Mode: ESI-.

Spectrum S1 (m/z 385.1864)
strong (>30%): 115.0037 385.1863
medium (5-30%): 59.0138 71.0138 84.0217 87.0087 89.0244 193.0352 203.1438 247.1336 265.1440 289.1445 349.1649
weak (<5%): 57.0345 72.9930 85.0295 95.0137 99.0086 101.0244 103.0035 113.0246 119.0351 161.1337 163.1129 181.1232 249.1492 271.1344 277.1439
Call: C19H29O8-; most likely C19H30O8 as [M-H]-. No structure assigned. Confidence 0.96. Energy setting: 27.5.
Peaks:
  m/z 57.0345 C3H5O-
  m/z 59.0138 C2H3O2-
  m/z 71.0138 C3H3O2-
  m/z 72.9930 C2HO3-
  m/z 85.0295 C4H5O2-
  m/z 87.0087 C3H3O3-
  m/z 89.0244 C3H5O3-
  m/z 99.0086 C4H3O3-
  m/z 101.0244 C4H5O3-
  m/z 103.0035 C3H3O4-
  m/z 113.0246 C5H5O3-
  m/z 115.0037 C4H3O4-
  m/z 119.0351 C4H7O4-
  m/z 161.1337 C12H17-
  m/z 163.1129 C11H15O-
  m/z 181.1232 C11H17O2-
  m/z 193.0352 C6H9O7-
  m/z 203.1438 C14H19O-
  m/z 247.1336 C15H19O3-
  m/z 249.1492 C15H21O3-
  m/z 265.1440 C15H21O4-
  m/z 271.1344 C17H19O3-
  m/z 277.1439 C16H21O4-
  m/z 289.1445 C17H21O4- loss of C2H8O4
  m/z 349.1649 C19H25O6- loss of 2 H2O
  m/z 385.1863 C19H29O8- (precursor)

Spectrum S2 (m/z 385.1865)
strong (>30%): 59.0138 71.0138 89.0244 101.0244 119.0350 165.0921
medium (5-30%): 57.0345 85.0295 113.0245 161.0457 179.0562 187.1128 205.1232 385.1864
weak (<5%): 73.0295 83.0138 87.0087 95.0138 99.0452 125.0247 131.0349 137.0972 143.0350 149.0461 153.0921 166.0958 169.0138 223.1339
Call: C19H29O8-; most likely C19H30O8 as [M-H]-. No structure assigned. Confidence 0.99. Energy setting: 27.5.
Peaks:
  m/z 57.0345 C3H5O-
  m/z 59.0138 C2H3O2-
  m/z 71.0138 C3H3O2-
  m/z 73.0295 C3H5O2-
  m/z 83.0138 C4H3O2-
  m/z 85.0295 C4H5O2-
  m/z 87.0087 C3H3O3-
  m/z 89.0244 C3H5O3-
  m/z 101.0244 C4H5O3-
  m/z 113.0245 C5H5O3-
  m/z 119.0350 C4H7O4-
  m/z 143.0350 C6H7O4-
  m/z 161.0457 C6H9O5-
  m/z 165.0921 C10H13O2-
  m/z 179.0562 C6H11O6-
  m/z 187.1128 C13H15O-
  m/z 205.1232 C13H17O2-
  m/z 223.1339 C13H19O3-
  m/z 385.1864 C19H29O8- (precursor)

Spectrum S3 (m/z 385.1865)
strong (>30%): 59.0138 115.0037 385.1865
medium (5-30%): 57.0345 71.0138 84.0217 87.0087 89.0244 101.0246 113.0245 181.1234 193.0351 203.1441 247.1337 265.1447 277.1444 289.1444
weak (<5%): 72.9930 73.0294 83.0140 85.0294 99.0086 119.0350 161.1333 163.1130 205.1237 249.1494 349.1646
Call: C19H29O8-; most likely C19H30O8 as [M-H]-. No structure assigned. Confidence 0.96. Energy setting: 27.5.
Peaks:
  m/z 57.0345 C3H5O-
  m/z 59.0138 C2H3O2-
  m/z 71.0138 C3H3O2-
  m/z 72.9930 C2HO3-
  m/z 73.0294 C3H5O2-
  m/z 83.0140 C4H3O2-
  m/z 85.0294 C4H5O2-
  m/z 87.0087 C3H3O3-
  m/z 89.0244 C3H5O3-
  m/z 99.0086 C4H3O3-
  m/z 101.0246 C4H5O3-
  m/z 113.0245 C5H5O3-
  m/z 115.0037 C4H3O4-
  m/z 119.0350 C4H7O4-
  m/z 161.1333 C12H17-
  m/z 163.1130 C11H15O-
  m/z 181.1234 C11H17O2-
  m/z 193.0351 C6H9O7-
  m/z 203.1441 C14H19O-
  m/z 205.1237 C13H17O2-
  m/z 247.1337 C15H19O3-
  m/z 249.1494 C15H21O3-
  m/z 265.1447 C15H21O4-
  m/z 277.1444 C16H21O4-
  m/z 289.1444 C17H21O4- loss of C2H8O4
  m/z 349.1646 C19H25O6- loss of 2 H2O
  m/z 385.1865 C19H29O8- (precursor)

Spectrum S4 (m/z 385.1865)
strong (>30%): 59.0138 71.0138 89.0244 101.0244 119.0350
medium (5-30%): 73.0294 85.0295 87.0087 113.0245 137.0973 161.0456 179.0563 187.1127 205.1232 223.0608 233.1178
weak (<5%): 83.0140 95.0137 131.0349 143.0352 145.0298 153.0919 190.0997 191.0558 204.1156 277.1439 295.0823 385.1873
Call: C19H29O8-; most likely C19H30O8 as [M-H]-. No structure assigned. Confidence 0.98. Energy setting: 27.5.
Peaks:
  m/z 59.0138 C2H3O2-
  m/z 71.0138 C3H3O2-
  m/z 73.0294 C3H5O2-
  m/z 85.0295 C4H5O2-
  m/z 87.0087 C3H3O3-
  m/z 89.0244 C3H5O3-
  m/z 95.0137 C5H3O2-
  m/z 101.0244 C4H5O3-
  m/z 113.0245 C5H5O3-
  m/z 119.0350 C4H7O4-
  m/z 137.0973 C9H13O-
  m/z 143.0352 C6H7O4-
  m/z 153.0919 C9H13O2-
  m/z 161.0456 C6H9O5-
  m/z 179.0563 C6H11O6-
  m/z 187.1127 C13H15O-
  m/z 191.0558 C7H11O6-
  m/z 205.1232 C13H17O2-
  m/z 223.0608 C11H11O5-
  m/z 233.1178 C14H17O3-
  m/z 385.1873 C19H29O8- (precursor)

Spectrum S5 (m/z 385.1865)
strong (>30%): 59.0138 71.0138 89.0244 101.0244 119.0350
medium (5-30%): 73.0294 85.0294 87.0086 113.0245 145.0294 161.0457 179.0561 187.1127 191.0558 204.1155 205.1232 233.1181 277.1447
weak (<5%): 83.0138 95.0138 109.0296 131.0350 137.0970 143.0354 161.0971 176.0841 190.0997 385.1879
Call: C19H29O8-; most likely C19H30O8 as [M-H]-. No structure assigned. Confidence 0.98. Energy setting: 27.5.
Peaks:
  m/z 59.0138 C2H3O2-
  m/z 71.0138 C3H3O2-
  m/z 73.0294 C3H5O2-
  m/z 83.0138 C4H3O2-
  m/z 85.0294 C4H5O2-
  m/z 87.0086 C3H3O3-
  m/z 89.0244 C3H5O3-
  m/z 95.0138 C5H3O2-
  m/z 101.0244 C4H5O3-
  m/z 109.0296 C6H5O2-
  m/z 113.0245 C5H5O3-
  m/z 119.0350 C4H7O4-
  m/z 137.0970 C9H13O-
  m/z 143.0354 C6H7O4-
  m/z 145.0294 C9H5O2-
  m/z 161.0457 C6H9O5-
  m/z 179.0561 C6H11O6-
  m/z 187.1127 C13H15O-
  m/z 191.0558 C7H11O6-
  m/z 205.1232 C13H17O2-
  m/z 233.1181 C14H17O3-
  m/z 277.1447 C16H21O4-
  m/z 385.1879 C19H29O8- (precursor)

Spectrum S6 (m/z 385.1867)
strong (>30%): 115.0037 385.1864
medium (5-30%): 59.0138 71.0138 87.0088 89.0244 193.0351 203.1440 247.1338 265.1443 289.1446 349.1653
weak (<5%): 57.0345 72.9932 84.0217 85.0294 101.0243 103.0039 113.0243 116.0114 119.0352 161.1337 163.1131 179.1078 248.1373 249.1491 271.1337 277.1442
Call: C19H29O8-; most likely C19H30O8 as [M-H]-. No structure assigned. Confidence 0.96. Energy setting: 27.5.
Peaks:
  m/z 57.0345 C3H5O-
  m/z 59.0138 C2H3O2-
  m/z 71.0138 C3H3O2-
  m/z 72.9932 C2HO3-
  m/z 85.0294 C4H5O2-
  m/z 87.0088 C3H3O3-
  m/z 89.0244 C3H5O3-
  m/z 101.0243 C4H5O3-
  m/z 103.0039 C3H3O4-
  m/z 113.0243 C5H5O3-
  m/z 115.0037 C4H3O4-
  m/z 119.0352 C4H7O4-
  m/z 161.1337 C12H17-
  m/z 179.1078 C11H15O2-
  m/z 193.0351 C6H9O7-
  m/z 203.1440 C14H19O-
  m/z 247.1338 C15H19O3-
  m/z 249.1491 C15H21O3-
  m/z 265.1443 C15H21O4-
  m/z 271.1337 C17H19O3-
  m/z 277.1442 C16H21O4-
  m/z 289.1446 C17H21O4- loss of C2H8O4
  m/z 349.1653 C19H25O6- loss of 2 H2O
  m/z 385.1864 C19H29O8- (precursor)

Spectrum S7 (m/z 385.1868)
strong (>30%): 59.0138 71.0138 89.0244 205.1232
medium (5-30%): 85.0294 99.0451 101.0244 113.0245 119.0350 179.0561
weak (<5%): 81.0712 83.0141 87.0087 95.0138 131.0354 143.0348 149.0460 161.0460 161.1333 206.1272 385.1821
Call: C19H29O8-; most likely C19H30O8 as [M-H]-. No structure assigned. Confidence 0.99. Energy setting: 27.5.
Peaks:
  m/z 59.0138 C2H3O2-
  m/z 71.0138 C3H3O2-
  m/z 85.0294 C4H5O2-
  m/z 89.0244 C3H5O3-
  m/z 99.0451 C5H7O2-
  m/z 101.0244 C4H5O3-
  m/z 113.0245 C5H5O3-
  m/z 119.0350 C4H7O4-
  m/z 143.0348 C6H7O4-
  m/z 179.0561 C6H11O6-
  m/z 205.1232 C13H17O2-

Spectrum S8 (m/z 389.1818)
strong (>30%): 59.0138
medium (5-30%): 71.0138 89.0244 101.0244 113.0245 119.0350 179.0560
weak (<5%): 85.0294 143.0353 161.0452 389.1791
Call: C18H29O9-; most likely C18H30O9 as [M-H]-. No structure assigned. Class: Fatty Acyls. Confidence 0.96. Energy setting: 27.5.
Peaks:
  m/z 59.0138 C2H3O2-
  m/z 71.0138 C3H3O2-
  m/z 89.0244 C3H5O3-
  m/z 101.0244 C4H5O3-
  m/z 113.0245 C5H5O3-
  m/z 119.0350 C4H7O4-
  m/z 179.0560 C6H11O6-
  m/z 389.1791 C18H29O9- (precursor)

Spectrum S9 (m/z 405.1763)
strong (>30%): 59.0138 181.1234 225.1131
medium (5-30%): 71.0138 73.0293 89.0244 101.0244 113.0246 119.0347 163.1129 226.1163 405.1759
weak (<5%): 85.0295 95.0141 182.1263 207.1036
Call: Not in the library, but it fragments like 12:4+3O fatty acyl hexoside (O=C(O)CC1CCC(=O)C1CC=CCCOC1OC(CO)C(O)C(O)C1O) offset by +18.0106 = +H2O. That gives C18H29O10-. Likely change: water added: a hydrated form, or a less dehydrated ion of the same compound. The formula is firmer than the structure. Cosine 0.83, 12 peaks. Energy setting: 27.5.
Peaks:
  m/z 59.0138 C2H3O2-
  m/z 71.0138 C3H3O2-
  m/z 73.0293 C3H5O2-
  m/z 85.0295 C4H5O2-
  m/z 89.0244 C3H5O3-
  m/z 95.0141 C5H3O2-
  m/z 101.0244 C4H5O3-
  m/z 113.0246 C5H5O3-
  m/z 119.0347 C4H7O4-
  m/z 163.1129 C11H15O-
  m/z 181.1234 C11H17O2-
  m/z 207.1036 C12H15O3-
  m/z 225.1131 C12H17O4-
  m/z 405.1759 C18H29O10- (precursor)

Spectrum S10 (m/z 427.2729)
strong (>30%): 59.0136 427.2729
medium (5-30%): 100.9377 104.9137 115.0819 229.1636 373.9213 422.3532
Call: No confident match or formula. Energy setting: 27.5.

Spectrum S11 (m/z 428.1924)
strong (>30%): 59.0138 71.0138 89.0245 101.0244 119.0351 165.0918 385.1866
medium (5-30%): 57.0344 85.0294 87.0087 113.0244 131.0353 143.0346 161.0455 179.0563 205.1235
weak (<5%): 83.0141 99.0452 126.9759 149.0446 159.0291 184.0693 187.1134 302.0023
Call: Ion formula C20H30NO9-; adduct and structure open. Confidence 0.95. Energy setting: 27.5.
Peaks:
  m/z 57.0344 C3H5O-
  m/z 59.0138 C2H3O2-
  m/z 71.0138 C3H3O2-
  m/z 85.0294 C4H5O2-
  m/z 87.0087 C3H3O3-
  m/z 89.0245 C3H5O3-
  m/z 101.0244 C4H5O3-
  m/z 113.0244 C5H5O3-
  m/z 119.0351 C4H7O4-
  m/z 131.0353 C5H7O4-
  m/z 143.0346 C6H7O4-
  m/z 161.0455 C6H9O5-
  m/z 165.0918 C10H13O2-
  m/z 179.0563 C6H11O6-
  m/z 187.1134 C13H15O-
  m/z 205.1235 C13H17O2-
  m/z 385.1866 C19H29O8- loss of HNCO

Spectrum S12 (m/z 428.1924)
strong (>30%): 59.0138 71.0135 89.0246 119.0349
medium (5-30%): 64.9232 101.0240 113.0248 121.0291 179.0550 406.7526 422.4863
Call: Ion formula C20H30NO9-; adduct and structure open. Confidence 0.95. Energy setting: 27.5.
Peaks:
  m/z 59.0138 C2H3O2-
  m/z 71.0135 C3H3O2-
  m/z 89.0246 C3H5O3-
  m/z 101.0240 C4H5O3-
  m/z 113.0248 C5H5O3-
  m/z 119.0349 C4H7O4-
  m/z 121.0291 C7H5O2-

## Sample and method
Study organism: Bergenia purpurascens
Mass spectrometer: Q Exactive
Study: Reference metabolome of Bergenia purpurascens, several tissues, redundant spectra removed
